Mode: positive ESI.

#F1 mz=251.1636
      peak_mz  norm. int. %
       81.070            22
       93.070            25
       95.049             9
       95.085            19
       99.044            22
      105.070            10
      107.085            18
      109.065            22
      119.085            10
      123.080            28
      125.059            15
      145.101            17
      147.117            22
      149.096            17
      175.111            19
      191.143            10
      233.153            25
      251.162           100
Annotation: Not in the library, but it fragments like 1-methyl-4-(6-methylhept-5-en-2-yl)-2,3-dioxabicyclo[2.2.2]oct-5-ene (CC(C)=CCCC(C)C12C=CC(C)(CC1)OO2) offset by +13.9793 = +O -H2. Formula C15H22O3, [M+H]+. The link is tentative. Retention 4.1 min.
Assigned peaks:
  81.070 C6H9+
  93.070 C7H9+
  95.049 C6H7O+
  95.085 C7H11+
  99.044 C5H7O2+
  105.070 C8H9+
  107.085 C8H11+
  109.065 C7H9O+
  119.085 C9H11+
  123.080 C8H11O+
  125.059 C7H9O2+
  145.101 C11H13+
  147.117 C11H15+
  149.096 C10H13O+
  175.111 C12H15O+ loss of C3H8O2
  191.143 C13H19O+ loss of C2H4O2
  233.153 C15H21O2+ loss of H2O
  251.162 C15H23O3+ (precursor)

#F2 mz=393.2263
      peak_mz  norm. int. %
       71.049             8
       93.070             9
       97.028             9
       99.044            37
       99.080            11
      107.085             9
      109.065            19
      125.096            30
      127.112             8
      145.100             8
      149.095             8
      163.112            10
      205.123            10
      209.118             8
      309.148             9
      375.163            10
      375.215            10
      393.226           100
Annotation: The ion is C22H33O6+. Estimated probability 0.97. Retention 3.6 min.
Assigned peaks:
  71.049 C4H7O+
  93.070 C7H9+
  97.028 C5H5O2+
  99.044 C5H7O2+
  99.080 C6H11O+
  107.085 C8H11+
  109.065 C7H9O+
  125.096 C8H13O+
  127.112 C8H15O+
  145.100 C11H13+
  149.095 C10H13O+
  163.112 C11H15O+
  205.123 C13H17O2+
  209.118 C12H17O3+
  309.148 C20H21O3+ loss of C2H12O3
  375.215 C22H31O5+ loss of H2O
  393.226 C22H33O6+ (precursor)

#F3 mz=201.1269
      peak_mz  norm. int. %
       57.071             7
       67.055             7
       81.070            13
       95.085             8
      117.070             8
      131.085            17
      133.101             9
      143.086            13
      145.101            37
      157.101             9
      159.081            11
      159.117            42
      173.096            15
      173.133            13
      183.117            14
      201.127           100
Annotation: The ion is C14H17O+. Estimated probability 1.00. Retention 4.8 min.
Assigned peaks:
  57.071 C4H9+
  67.055 C5H7+
  81.070 C6H9+
  95.085 C7H11+
  117.070 C9H9+ loss of C5H8O
  131.085 C10H11+ loss of C4H6O
  133.101 C10H13+ loss of C4H4O
  143.086 C11H11+ loss of C3H6O
  145.101 C11H13+ loss of C3H4O
  157.101 C12H13+ loss of C2H4O
  159.081 C11H11O+ loss of C3H6
  159.117 C12H15+ loss of C2H2O
  173.096 C12H13O+ loss of C2H4
  173.133 C13H17+ loss of CO
  183.117 C14H15+ loss of H2O
  201.127 C14H17O+ (precursor)

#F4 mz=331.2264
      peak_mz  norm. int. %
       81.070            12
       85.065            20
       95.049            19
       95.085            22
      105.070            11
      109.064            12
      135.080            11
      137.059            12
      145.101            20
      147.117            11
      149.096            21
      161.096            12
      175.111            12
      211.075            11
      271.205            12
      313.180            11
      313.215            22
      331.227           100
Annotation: The ion is C21H31O3+. Estimated probability 1.00. Retention 4.6 min.
Assigned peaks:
  81.070 C6H9+
  85.065 C5H9O+
  95.049 C6H7O+
  95.085 C7H11+
  105.070 C8H9+
  109.064 C7H9O+
  135.080 C9H11O+
  137.059 C8H9O2+
  145.101 C11H13+
  147.117 C11H15+
  149.096 C10H13O+
  161.096 C11H13O+
  175.111 C12H15O+
  271.205 C19H27O+ loss of C2H4O2
  313.215 C21H29O2+ loss of H2O
  331.227 C21H31O3+ (precursor)

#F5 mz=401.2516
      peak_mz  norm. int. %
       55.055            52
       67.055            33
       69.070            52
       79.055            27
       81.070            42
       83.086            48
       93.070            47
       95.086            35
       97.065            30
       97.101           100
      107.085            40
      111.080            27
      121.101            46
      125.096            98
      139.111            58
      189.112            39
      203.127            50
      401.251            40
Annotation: Ion C21H37O7+, likely [M+H]+ of C21H36O7; structure open. Estimated probability 0.77. Retention 4.6 min.
Assigned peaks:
  55.055 C4H7+
  67.055 C5H7+
  69.070 C5H9+
  79.055 C6H7+
  81.070 C6H9+
  83.086 C6H11+
  93.070 C7H9+
  95.086 C7H11+
  97.065 C6H9O+
  97.101 C7H13+
  107.085 C8H11+
  111.080 C7H11O+
  121.101 C9H13+
  125.096 C8H13O+
  139.111 C9H15O+
  189.112 C9H17O4+
  203.127 C10H19O4+
  401.251 C21H37O7+ (precursor)
Structure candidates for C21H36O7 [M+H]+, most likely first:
  Bonactin, CCC(O)CC1CCC(C(C)C(=O)OC(C)CC2CCC(C(C)C(=O)O)O2)O1: 10%
  other: 90%

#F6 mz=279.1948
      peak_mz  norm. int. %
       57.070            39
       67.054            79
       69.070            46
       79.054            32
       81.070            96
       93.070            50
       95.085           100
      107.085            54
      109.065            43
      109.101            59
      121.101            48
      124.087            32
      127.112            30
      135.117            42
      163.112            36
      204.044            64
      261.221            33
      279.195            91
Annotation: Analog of FA 18:3;O; mass difference -16.0313, -CH4. Likely C17H26O3, observed as [M+H]+. The scaffold is a hypothesis. Retention 5.3 min.
Assigned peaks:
  57.070 C4H9+
  67.054 C5H7+
  69.070 C5H9+
  79.054 C6H7+
  81.070 C6H9+
  93.070 C7H9+
  95.085 C7H11+
  107.085 C8H11+
  109.065 C7H9O+
  109.101 C8H13+
  121.101 C9H13+
  135.117 C10H15+
  163.112 C11H15O+
  279.195 C17H27O3+ (precursor)

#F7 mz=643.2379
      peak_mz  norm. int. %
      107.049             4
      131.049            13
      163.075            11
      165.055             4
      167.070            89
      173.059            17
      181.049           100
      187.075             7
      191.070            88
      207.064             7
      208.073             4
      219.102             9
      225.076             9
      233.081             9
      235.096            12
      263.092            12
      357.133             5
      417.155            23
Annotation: Putatively HDPP-syringaresinol (C33H38O13, [M+H]+): COc1cc(C(=O)C(CO)Oc2c(OC)cc(C3OCC4C(c5cc(OC)c(O)c(OC)c5)OCC34)cc2OC)cc(OC)c1O. Retention 4.2 min.
Assigned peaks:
  107.049 C7H7O+
  131.049 C9H7O+
  163.075 C10H11O2+
  165.055 C9H9O3+
  167.070 C9H11O3+
  173.059 C11H9O2+
  181.049 C9H9O4+
  187.075 C12H11O2+
  191.070 C11H11O3+
  207.064 C11H11O4+
  219.102 C13H15O3+
  225.076 C11H13O5+
  233.081 C13H13O4+
  235.096 C13H15O4+
  263.092 C14H15O5+
  357.133 C20H21O6+
  417.155 C22H25O8+

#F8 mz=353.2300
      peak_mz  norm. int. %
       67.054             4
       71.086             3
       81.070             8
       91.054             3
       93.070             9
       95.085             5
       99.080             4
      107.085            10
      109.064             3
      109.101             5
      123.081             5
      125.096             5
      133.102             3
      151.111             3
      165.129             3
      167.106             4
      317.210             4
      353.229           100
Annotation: Level 3: related to FA 20:3;O2, with +O -H2 (+13.9793 Da). Formula C20H32O5, [M+H]+. The formula is firmer than the structure. Retention 4.9 min.
Assigned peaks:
  67.054 C5H7+
  71.086 C5H11+
  81.070 C6H9+
  91.054 C7H7+
  93.070 C7H9+
  95.085 C7H11+
  99.080 C6H11O+
  107.085 C8H11+
  109.064 C7H9O+
  109.101 C8H13+
  123.081 C8H11O+
  125.096 C8H13O+
  133.102 C10H13+
  151.111 C10H15O+
  317.210 C20H29O3+ loss of 2 H2O
  353.229 C20H33O5+ (precursor)

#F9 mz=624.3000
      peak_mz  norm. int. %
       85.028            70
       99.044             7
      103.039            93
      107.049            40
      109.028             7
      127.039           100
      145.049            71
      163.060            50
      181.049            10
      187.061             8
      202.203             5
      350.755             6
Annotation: Ion C31H46NO12+, likely [M+NH4]+ of C31H42O12; structure open. Estimated probability 0.95. Retention 4.1 min.
Assigned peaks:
  85.028 C4H5O2+
  99.044 C5H7O2+
  103.039 C4H7O3+
  107.049 C7H7O+
  109.028 C6H5O2+
  127.039 C6H7O3+
  145.049 C6H9O4+
  163.060 C6H11O5+
  181.049 C9H9O4+
  187.061 C8H11O5+
Structure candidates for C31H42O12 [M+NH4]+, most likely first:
  CC(O)(CC(=O)O)CC(=O)OCC1OC(OC(CCCCc2ccc(O)cc2)CCc2ccc(O)cc2)C(O)C(O)C1O (in silico): 15%
  other: 85%

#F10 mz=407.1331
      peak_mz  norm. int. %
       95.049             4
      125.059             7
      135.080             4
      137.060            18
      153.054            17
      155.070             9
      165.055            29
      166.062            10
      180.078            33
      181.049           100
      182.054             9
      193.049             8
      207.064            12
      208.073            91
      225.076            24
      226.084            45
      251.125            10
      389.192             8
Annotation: Ion C20H23O9+, likely [M+H]+ of C20H22O9; structure open. Estimated probability 0.97. Retention 3.7 min.
Assigned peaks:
  95.049 C6H7O+
  125.059 C7H9O2+
  135.080 C9H11O+
  137.060 C8H9O2+
  153.054 C8H9O3+
  155.070 C8H11O3+
  165.055 C9H9O3+
  180.078 C10H12O3+•
  181.049 C9H9O4+
  193.049 C10H9O4+
  207.064 C11H11O4+
  208.073 C11H12O4+•
  225.076 C11H13O5+
  226.084 C11H14O5+•
Structure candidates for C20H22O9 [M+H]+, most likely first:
  COc1cc(C(=O)C(CO)Oc2c(OC)cc(C=O)cc2OC)cc(OC)c1O (in silico): 13%
  other: 87%

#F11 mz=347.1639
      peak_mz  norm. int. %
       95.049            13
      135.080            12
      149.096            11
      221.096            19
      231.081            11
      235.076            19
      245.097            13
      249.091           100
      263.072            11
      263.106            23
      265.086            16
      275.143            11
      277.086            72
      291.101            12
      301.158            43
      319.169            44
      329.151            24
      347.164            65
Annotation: Ion formula probably C23H23O3+. Estimated probability 0.63. Retention 3.8 min.
Assigned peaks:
  95.049 C6H7O+
  135.080 C9H11O+
  149.096 C10H13O+
  221.096 C16H13O+
  231.081 C17H11O+
  235.076 C16H11O2+
  245.097 C18H13O+
  249.091 C17H13O2+ loss of C6H10O
  263.106 C18H15O2+ loss of C5H8O
  265.086 C17H13O3+ loss of C6H10
  275.143 C20H19O+ loss of C3H4O2
  277.086 C18H13O3+ loss of C5H10
  291.101 C19H15O3+ loss of C4H8
  301.158 C22H21O+ loss of CH2O2
  319.169 C22H23O2+ loss of CO
  347.164 C23H23O3+ (precursor)

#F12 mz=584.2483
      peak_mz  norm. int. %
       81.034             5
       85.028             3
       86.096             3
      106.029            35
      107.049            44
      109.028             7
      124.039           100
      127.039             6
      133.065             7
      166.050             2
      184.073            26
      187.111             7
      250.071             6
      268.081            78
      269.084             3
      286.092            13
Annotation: The ion is C31H38NO10+. Estimated probability 0.98. Retention 3.6 min.
Assigned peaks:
  81.034 C5H5O+
  106.029 C6H4NO+
  107.049 C7H7O+
  109.028 C6H5O2+
  124.039 C6H6NO2+
  127.039 C6H7O3+
  133.065 C9H9O+
  184.073 C9H12O4+•
  187.111 C13H15O+
  250.071 C12H12NO5+
  268.081 C12H14NO6+
  286.092 C12H16NO7+

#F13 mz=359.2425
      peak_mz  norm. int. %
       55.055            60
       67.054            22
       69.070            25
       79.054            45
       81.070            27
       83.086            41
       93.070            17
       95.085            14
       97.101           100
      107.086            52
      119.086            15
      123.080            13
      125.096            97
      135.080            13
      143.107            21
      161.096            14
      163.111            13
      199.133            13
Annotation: Formula only (level 4): C19H34O6, [M+H]+. Retention 4.2 min.
Assigned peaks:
  55.055 C4H7+
  67.054 C5H7+
  69.070 C5H9+
  79.054 C6H7+
  81.070 C6H9+
  83.086 C6H11+
  93.070 C7H9+
  95.085 C7H11+
  97.101 C7H13+
  107.086 C8H11+
  119.086 C9H11+
  123.080 C8H11O+
  125.096 C8H13O+
  135.080 C9H11O+
  143.107 C8H15O2+
  161.096 C11H13O+
  163.111 C11H15O+
  199.133 C11H19O3+

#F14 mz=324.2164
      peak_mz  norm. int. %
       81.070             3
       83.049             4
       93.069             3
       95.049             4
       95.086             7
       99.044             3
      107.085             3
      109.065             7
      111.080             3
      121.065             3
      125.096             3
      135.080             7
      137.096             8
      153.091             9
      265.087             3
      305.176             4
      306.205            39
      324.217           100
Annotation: The ion is C18H30NO4+. Estimated probability 0.99. Retention 4.0 min.
Assigned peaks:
  81.070 C6H9+
  83.049 C5H7O+
  93.069 C7H9+
  95.049 C6H7O+
  95.086 C7H11+
  99.044 C5H7O2+
  107.085 C8H11+
  109.065 C7H9O+
  111.080 C7H11O+
  121.065 C8H9O+
  125.096 C8H13O+
  135.080 C9H11O+
  137.096 C9H13O+
  153.091 C9H13O2+
  306.205 C18H28NO3+ loss of H2O
  324.217 C18H30NO4+ (precursor)

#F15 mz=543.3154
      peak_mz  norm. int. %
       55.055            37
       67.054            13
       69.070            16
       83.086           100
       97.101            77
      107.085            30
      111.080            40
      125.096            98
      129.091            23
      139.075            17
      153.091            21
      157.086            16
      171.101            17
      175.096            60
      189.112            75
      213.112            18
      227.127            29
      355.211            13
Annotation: Ion formula probably C28H47O10+. Estimated probability 0.88. Retention 5.3 min.
Assigned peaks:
  55.055 C4H7+
  67.054 C5H7+
  69.070 C5H9+
  83.086 C6H11+
  97.101 C7H13+
  107.085 C8H11+
  111.080 C7H11O+
  125.096 C8H13O+
  129.091 C7H13O2+
  139.075 C8H11O2+
  153.091 C9H13O2+
  157.086 C8H13O3+
  171.101 C9H15O3+
  175.096 C8H15O4+
  189.112 C9H17O4+
  213.112 C11H17O4+
  227.127 C12H19O4+
  355.211 C19H31O6+

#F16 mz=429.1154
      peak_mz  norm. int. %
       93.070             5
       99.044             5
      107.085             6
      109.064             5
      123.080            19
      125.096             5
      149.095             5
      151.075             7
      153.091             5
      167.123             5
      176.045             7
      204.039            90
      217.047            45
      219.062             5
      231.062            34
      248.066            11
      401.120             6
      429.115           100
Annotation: Ion C20H22NaO9+, likely [M+Na]+ of C20H22O9; structure open. Estimated probability 0.95. Retention 3.6 min.
Assigned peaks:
  93.070 C7H9+
  99.044 C5H7O2+
  107.085 C8H11+
  109.064 C7H9O+
  123.080 C8H11O+
  125.096 C8H13O+
  149.095 C10H13O+
  151.075 C9H11O2+
  153.091 C9H13O2+
  204.039 C9H9NaO4+•
  217.047 C10H10NaO4+
  219.062 C10H12NaO4+
  231.062 C11H12NaO4+
  248.066 C11H13NaO5+•
  401.120 C19H22NaO8+ loss of CO
  429.115 C20H22NaO9+ (precursor)
Structure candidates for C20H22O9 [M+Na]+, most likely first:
  COc1cc(C(=O)C(CO)Oc2c(OC)cc(C=O)cc2OC)cc(OC)c1O (in silico): 15%
  other: 85%

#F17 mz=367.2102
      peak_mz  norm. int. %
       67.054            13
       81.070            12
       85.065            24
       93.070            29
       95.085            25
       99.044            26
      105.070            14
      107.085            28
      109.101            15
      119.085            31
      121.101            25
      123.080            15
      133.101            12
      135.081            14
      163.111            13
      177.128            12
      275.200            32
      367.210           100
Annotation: The ion is C20H31O6+. This ion alone may not settle the call. Estimated probability 0.98. Retention 4.8 min.
Assigned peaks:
  67.054 C5H7+
  81.070 C6H9+
  85.065 C5H9O+
  93.070 C7H9+
  95.085 C7H11+
  99.044 C5H7O2+
  105.070 C8H9+
  107.085 C8H11+
  109.101 C8H13+
  119.085 C9H11+
  121.101 C9H13+
  123.080 C8H11O+
  133.101 C10H13+
  135.081 C9H11O+
  163.111 C11H15O+
  177.128 C12H17O+
  275.200 C18H27O2+ loss of C2H4O4
  367.210 C20H31O6+ (precursor)

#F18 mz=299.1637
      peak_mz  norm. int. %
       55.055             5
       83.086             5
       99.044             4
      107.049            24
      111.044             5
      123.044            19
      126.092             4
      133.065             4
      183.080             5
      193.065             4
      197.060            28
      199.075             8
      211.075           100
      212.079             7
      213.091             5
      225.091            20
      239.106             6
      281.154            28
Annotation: The ion is C19H23O3+. Estimated probability 1.00. Retention 3.8 min.
Assigned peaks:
  55.055 C4H7+
  83.086 C6H11+
  99.044 C5H7O2+
  107.049 C7H7O+
  111.044 C6H7O2+
  123.044 C7H7O2+
  133.065 C9H9O+
  183.080 C13H11O+
  197.060 C13H9O2+
  199.075 C13H11O2+
  211.075 C14H11O2+ loss of C5H12O
  213.091 C14H13O2+ loss of C5H10O
  225.091 C15H13O2+ loss of C4H10O
  239.106 C16H15O2+ loss of C3H8O
  281.154 C19H21O2+ loss of H2O

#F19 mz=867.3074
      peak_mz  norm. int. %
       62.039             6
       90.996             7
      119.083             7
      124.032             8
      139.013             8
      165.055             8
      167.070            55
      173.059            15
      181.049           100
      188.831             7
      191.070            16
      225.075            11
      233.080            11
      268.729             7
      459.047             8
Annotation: Unassigned. Retention 4.5 min.

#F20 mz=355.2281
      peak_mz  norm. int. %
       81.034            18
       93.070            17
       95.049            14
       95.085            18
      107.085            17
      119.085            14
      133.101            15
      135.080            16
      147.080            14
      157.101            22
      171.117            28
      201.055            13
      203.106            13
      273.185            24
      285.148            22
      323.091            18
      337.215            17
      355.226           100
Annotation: The ion is C23H31O3+. Estimated probability 0.98. Retention 4.6 min.
Assigned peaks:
  81.034 C5H5O+
  93.070 C7H9+
  95.049 C6H7O+
  95.085 C7H11+
  107.085 C8H11+
  119.085 C9H11+
  133.101 C10H13+
  135.080 C9H11O+
  147.080 C10H11O+
  157.101 C12H13+
  171.117 C13H15+
  201.055 C12H9O3+
  203.106 C13H15O2+
  273.185 C18H25O2+ loss of C5H6O
  285.148 C18H21O3+ loss of C5H10
  337.215 C23H29O2+ loss of H2O
  355.226 C23H31O3+ (precursor)

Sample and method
Species: Homo sapiens
Instrument: Q Exactive
Study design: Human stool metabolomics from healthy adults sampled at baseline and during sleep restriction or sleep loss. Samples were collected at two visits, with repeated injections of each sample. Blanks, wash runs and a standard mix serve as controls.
Sample metadata: time: visit 1; material: stool; extract: ethanol-water (9:1); treatment: sleep restriction/sleep loss; method: C18 reverse phase, positive mode, Q Exactive
Title: ONR Primary - Stool
